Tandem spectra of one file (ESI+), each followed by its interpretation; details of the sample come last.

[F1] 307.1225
m/z 81.0447/9 = C4H5N2+; 122.0712/100 = C6H8N3+; 144.0478/45 = C6H10NOS+; 164.0818/81 = C8H10N3O+; 212.8591/5; 307.1213/10 = precursor.
Annotation: Ion C14H19N4O2S+, likely [M]+ of C14H19N4O2S; structure open. Class: Diazines. Observed at 76 s.
Possible structures for C14H19N4O2S [M]+ (probability): CC(=O)Nc1nc(C)ncc1C[n+]1csc(CCO)c1C (in silico): 0.20 | CC(=O)OCCc1sc[n+](Cc2cnc(C)nc2N)c1C: 0.09 | CC(=O)Nc1ccc(C[n+]2csc(CCO)c2C)c(N)n1: 0.03 | something else: 0.68

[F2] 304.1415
m/z 60.0452/2; 69.0706/2; 70.0659/2; 72.0814/11; 74.0606/3; 79.0549/4; 85.0288/1; 85.0404/1; 86.0973/7; 87.0561/2; 95.0501/2; 107.0501/100 = C7H7O+; 111.1179/2; 113.0606/3; 114.0922/2; 116.0717/2; 127.0521/1; 132.1031/2; 145.0982/2; 159.1143/16; 173.0932/1; 173.2048/1; 178.8098/1; 187.1095/5; 208.8845/2; 226.8967/2; 254.1649/1; 280.8699/2.
Annotation: Ion C13H22NO7+, likely [M+NH4]+ of C13H18O7; structure open. Class: Organooxygen compounds. Observed at 196 s.
Possible structures for C13H18O7 [M+NH4]+ (probability): Salicin, OCc1ccccc1OC1OC(CO)C(O)C(O)C1O: 0.21 | 2-hydroxybenzyl beta-d-glucopyranoside, OCC1OC(OCc2ccccc2O)C(O)C(O)C1O: 0.04 | Gastrodin, OCc1ccc(OC2OC(CO)C(O)C(O)C2O)cc1: 0.04 | something else: 0.71

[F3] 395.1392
m/z 79.0553/9; 81.0343/10; 86.0975/7 = C5H12N+; 91.0553/7; 93.0347/24 = C3H6FO2+; 107.0508/10 = C4H8FO2+; 111.0454/14 = C3H8FO3+; 119.0503/10 = C5H8FO2+; 120.0825/13 = C5H11FNO+; 123.0457/14 = C4H8FO3+; 125.0615/19 = C4H10FO3+; 133.0300/11 = C5H6FO3+; 135.0457/20 = C5H8FO3+; 137.0253/100 = C5H2FN4+; 137.0615/85 = C5H10FO3+; 139.0408/9 = C5H4FN4+; 149.0620/9 = C6H10FO3+; 151.0410/15 = C6H4FN4+; 153.0565/35 = C6H6FN4+; 161.0622/7; 163.0411/12 = C7H4FN4+; 181.0526/23; 195.0685/22; 221.0844/8; 311.0945/10 = C13H13F2N4O3+ loss of C2H4N4; 329.1053/14 = C14H11F2N8+ loss of CH6O3; 359.1165/12 = C15H13F2N8O+ loss of 2 H2O; 377.1292/8 = C15H15F2N8O2+ loss of H2O.
Annotation: The ion is best explained as C15H17F2N8O3+. Observed at 200 s.

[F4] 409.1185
m/z 65.0395/12; 71.0139/6; 84.0454/7 = C4H6NO+; 86.0974/14 = C5H12N+; 95.0504/10 = C3H8FO2+; 107.0507/6 = C4H8FO2+; 111.0454/16 = C3H8FO3+; 120.0825/7 = C5H11FNO+; 123.0456/8 = C4H8FO3+; 134.0377/7; 139.0408/13; 140.0488/8 = C10H6N+; 141.0567/11; 151.0409/8; 152.0486/17; 153.0566/6; 157.0513/6; 167.0359/100; 179.0368/6; 180.1037/7; 183.0670/5; 193.0515/8; 194.0602/20; 197.0467/21; 211.0625/27; 212.0707/19; 243.1366/6 = C12H15N6+; 391.1080/6 = C15H13F2N8O3+ loss of H2O.
Annotation: Best formula C15H14F2N8O4 as [M+H]+; not identified further. Observed at 255 s.

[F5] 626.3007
m/z 55.0551/4 = C4H7+; 67.0553/6; 70.0297/11 = C3H4NO+; 74.0068/3; 75.9068/3; 79.0552/9; 81.0708/5 = C6H9+; 85.0116/3; 88.0404/100 = C3H6NO2+; 91.0554/11 = C4H8FO+; 93.0711/6 = C4H10FO+; 95.0866/6 = C7H11+; 105.0714/8 = C5H10FO+; 107.0868/3; 117.0711/6 = C6H10FO+; 129.0715/4 = C7H10FO+; 131.0466/3; 131.0871/5 = C7H12FO+; 133.1023/4; 143.0868/4; 145.0629/13; 175.0591/3; 214.8556/3; 318.0860/3; 371.2286/3; 391.1791/7; 480.2310/9; 626.2969/13 = precursor.
Annotation: Formula only (level 4): C33H36FN9O3, [M+H]+. Observed at 353 s.

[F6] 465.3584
m/z 67.0543/9 = C5H7+; 69.0701/8 = C5H9+; 81.0699/18 = C6H9+; 95.0855/27 = C7H11+; 109.1016/11 = C8H13+; 111.0446/7 = C6H7O2+; 123.0806/8 = C8H11O+; 135.0810/6 = C9H11O+; 142.9422/6; 149.0963/89 = C10H13O+; 150.0996/13; 151.0755/100 = C9H11O2+; 176.0829/8; 177.0917/27 = C11H13O2+; 191.1067/53 = C12H15O2+; 205.1225/14 = C13H17O2+; 281.9496/6; 429.3347/19 = C28H45O3+ loss of 2 H2O.
Annotation: Ion C28H49O5+, likely [M+H]+ of C28H48O5; structure open. Class: Prenol lipids. Observed at 470 s.
Possible structures for C28H48O5 [M+H]+ (probability): Cc1c(O)cc2c(c1C)OC(C)(CCCC(C)CCCC(C)(O)CCC(O)C(C)(C)O)CC2 (in silico): 0.13 | Cc1cc(O)c(C)c(CCC(C)(O)CCCC(C)CCCC(C)CCCC(C)C(=O)O)c1O (in silico): 0.03 | something else: 0.84

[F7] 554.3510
m/z 55.0545/4 = C4H7+; 57.0702/4; 67.0544/5 = C5H7+; 69.0701/9 = C5H9+; 81.0701/7 = C6H9+; 83.0856/3; 93.0701/3; 95.0856/13 = C7H11+; 97.1013/4; 105.0699/3; 109.1015/4 = C8H13+; 121.1016/3; 123.0807/9 = C8H11O+; 126.0222/46 = C2H8NO3S+; 135.0806/3; 151.0756/100 = C9H11O2+; 161.0968/5 = C11H13O+; 175.1117/10 = C12H15O+; 177.0910/4 = C11H13O2+; 189.1278/10 = C13H17O+; 191.1067/25 = C12H15O2+; 205.1226/5 = C13H17O2+; 404.2819/7; 411.3253/4; 416.2844/4 = C22H42NO4S+; 429.3337/10; 536.3417/3; 554.3508/4 = precursor.
Annotation: Ion C30H52NO6S+, likely [M+H]+ of C30H51NO6S; structure open. Class: Prenol lipids. Observed at 472 s.
Possible structures for C30H51NO6S [M+H]+ (probability): Cc1c(O)cc2c(c1C)OC(C)(CCCC(C)CCCC(C)CCCC(C)C(=O)NCCS(=O)(=O)O)CC2 (in silico): 0.20 | something else: 0.80

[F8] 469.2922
m/z 55.0545/6 = C4H7+; 57.0338/15 = C3H5O+; 57.0701/11 = C4H9+; 62.0602/4; 65.0519/1; 67.0544/3; 69.0700/9 = C5H9+; 71.0856/7 = C5H11+; 75.0442/2; 81.0700/2; 83.0856/11 = C6H11+; 85.1014/4 = C6H13+; 95.0855/4 = C7H11+; 97.1012/8 = C7H13+; 98.9842/100 = H4O4P+; 109.1010/3; 111.1169/5 = C8H15+; 125.1322/2; 155.0105/96 = C3H8O5P+; 173.0214/14 = C3H10O6P+; 229.0474/18 = C6H14O7P+; 262.2274/2; 303.1500/2; 327.2895/6 = C20H39O3+; 328.2921/9; 358.3409/2; 395.2544/3; 469.2920/2 = precursor.
Annotation: Lipid LPG O-16:1 (C22H45O8P, [M+H]+); chains and positions are not fixed. Observed at 480 s.

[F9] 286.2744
m/z 57.0701/16 = C4H9+; 62.0603/100 = C2H8NO+; 67.0543/4 = C5H7+; 71.0857/7 = C5H11+; 94.1248/4; 95.0857/5 = C7H11+; 181.9902/4; 269.2469/11 = C17H33O2+ loss of NH3; 286.2747/22 = precursor.
Annotation: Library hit: Pentadecanoyl Ethanolamide; C17H35NO2; [M+H]+; CCCCCCCCCCCCCCC(=O)NCCO. The spectrum does not place double bonds or branches. Class: Organic nitrogen compounds > Organonitrogen compounds. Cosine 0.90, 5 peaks. Observed at 482 s.

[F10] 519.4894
m/z 55.0546/3 = C4H7+; 57.0701/10 = C4H9+; 58.0654/8 = C3H8N+; 67.0543/10 = C5H7+; 69.0699/7 = C5H9+; 71.0855/2; 79.0541/5 = C6H7+; 81.0700/40 = C6H9+; 83.0855/4 = C6H11+; 84.0809/16 = C5H10N+; 95.0855/7 = C7H11+; 110.0598/5 = C6H8NO+; 123.1170/68 = C9H15+; 251.0515/3; 334.1884/3; 380.3532/5 = C24H46NO2+; 418.4048/3 = C28H52NO+; 430.8994/3; 441.9331/3; 446.4019/16 = C29H52NO2+ loss of C4H11N; 519.4886/100 = precursor.
Annotation: Ion C33H63N2O2+, likely [M+H]+ of C33H62N2O2; structure open. Observed at 492 s.
Possible structures for C33H62N2O2 [M+H]+ (probability): CCCCCCCCCCCCCCCCCCCCC1CC(=O)N(C2CC(C)(C)NC(C)(C)C2)C1=O (in silico): 0.19 | CCCCCCCCCCC1(CCCCCCCCCC)CC(=O)N(C2CC(C)(C)NC(C)(C)C2)C1=O: 0.05 | something else: 0.76

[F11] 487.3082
m/z 55.0547/6 = C4H7+; 67.0545/8 = C5H7+; 81.0700/24 = C6H9+; 91.0545/4; 93.0702/14 = C7H9+; 95.0856/22 = C7H11+; 97.1012/5 = C7H13+; 105.0701/6 = C8H9+; 107.0857/15 = C8H11+; 109.1014/13 = C8H13+; 119.0860/5 = C9H11+; 121.1015/7 = C9H13+; 123.1171/12 = C9H15+; 133.1012/4 = C10H13+; 135.1172/8 = C10H15+; 137.0594/6 = C8H9O2+; 151.0756/9 = C9H11O2+; 154.0629/8; 169.0864/7 = C9H13O3+; 173.0595/4 = C11H9O2+; 181.0862/6 = C10H13O3+; 182.0581/6; 197.0812/100 = C10H13O4+; 205.0862/5 = C12H13O3+; 231.1024/8 = C14H15O3+; 237.1121/8 = C13H17O4+; 263.1295/5 = C15H19O4+; 487.3141/14.
Annotation: The ion is C29H43O6+. Class: Prenol lipids. Observed at 511 s.

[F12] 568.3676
m/z 55.9256/3; 67.0543/4; 81.0699/6 = C6H9+; 95.0855/5 = C7H11+; 109.1014/7 = C8H13+; 122.0725/4; 126.0223/14 = C2H8NO3S+; 137.0961/13 = C9H13O+; 165.0913/100 = C10H13O2+; 353.1880/4; 416.2822/9; 568.3630/6 = precursor.
Annotation: Ion C31H54NO6S+, likely [M+H]+ of C31H53NO6S; structure open. Class: Prenol lipids. Observed at 518 s.
Possible structures for C31H53NO6S [M+H]+ (probability): Cc1c(C)c2c(c(C)c1O)CCC(C)(CCCC(C)CCCC(C)CCCC(C)C(=O)NCCS(=O)(=O)O)O2 (in silico): 0.19 | something else: 0.81

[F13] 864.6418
m/z 55.0545/6 = C4H7+; 63.9815/5; 67.0544/34 = C5H7+; 69.0700/6 = C5H9+; 81.0699/22 = C6H9+; 83.0850/6 = C6H11+; 85.0649/7 = C5H9O+; 95.0855/26 = C7H11+; 95.8854/5; 103.0395/6 = C4H7O3+; 105.0700/20 = C8H9+; 107.0858/17 = C8H11+; 109.1014/90 = C8H13+; 127.1118/84 = C8H15O+; 137.1330/16 = C10H17+; 147.1169/24 = C11H15+; 165.1275/31 = C11H17O+; 183.1383/100 = C11H19O2+; 201.1489/84 = C11H21O3+; 248.0785/6; 383.2812/11 = C22H39O5+; 401.2875/13 = C22H41O6+; 813.7759/8.
Annotation: Ion C46H90NO13+, likely [M+NH4]+ of C46H86O13; structure open. Observed at 538 s.

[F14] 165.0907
m/z 56.9363/2; 67.0544/13 = C5H7+ loss of C5H6O2; 81.0700/4 = C6H9+ loss of C4H4O2; 109.1013/14 = C8H13+ loss of C2O2; 119.0855/11 = C9H11+ loss of CH2O2; 122.0726/13 = C8H10O+•; 124.0871/4; 137.0963/32 = C9H13O+ loss of CO; 165.0912/100 = precursor.
Annotation: The ion is C10H13O2+. Observed at 563 s.

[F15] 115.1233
m/z 55.0546/23 = C4H7+ loss of C2H8N2; 58.0655/3; 70.0650/3; 72.0809/100 = C4H10N+ loss of C2H5N; 73.0761/5 = C3H9N2+ loss of C3H6; 74.0965/36 = C4H12N+ loss of C2H3N; 98.0967/13 = C6H12N+ loss of NH3; 112.9837/3; 115.1230/7 = precursor.
Annotation: The ion is C6H15N2+. Observed at 582 s.

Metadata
Organism: Mus musculus
Mass spectrometer: Q Exactive
Dataset: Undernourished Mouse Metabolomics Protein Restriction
